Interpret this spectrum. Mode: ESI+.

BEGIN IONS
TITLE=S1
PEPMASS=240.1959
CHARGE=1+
240.1961 100 C14H26NO2+ precursor
194.1905 52 C13H24N+
95.0856 39 C7H11+
141.0912 38 C8H13O2+
113.0961 28 C7H13O+
100.1121 25 C6H14N+
81.0701 23 C6H9+
121.1012 22 C9H13+
177.1635 17 C13H21+
83.0856 15 C6H11+
97.1013 15 C7H13+
135.1170 14 C10H15+
109.1015 14 C8H13+
107.0856 13 C8H11+
164.0789 13
93.0701 12 C7H9+
106.0372 12
105.0337 11 C7H5O+
187.1483 11 C14H19+
124.1122 10 C8H14N+
195.1746 10 C13H23O+
222.1857 9 C14H24NO+
152.1435 9 C10H18N+
145.1010 8 C11H13+
138.1281 7 C9H16N+
223.1692 7 C14H23O2+
79.0545 6 C6H7+
111.0805 5 C7H11O+
END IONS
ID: Ion formula C14H26NO2+; adduct and structure open. It comes off at 8.2 min.

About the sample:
Source given for the study: environmental samples
Acquired on: Q Exactive
Preparation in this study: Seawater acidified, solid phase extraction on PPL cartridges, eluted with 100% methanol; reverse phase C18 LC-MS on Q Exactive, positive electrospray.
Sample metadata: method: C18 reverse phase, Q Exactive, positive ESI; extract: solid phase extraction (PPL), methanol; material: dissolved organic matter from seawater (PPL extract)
Study: Lab ETNP 2017 and 2018
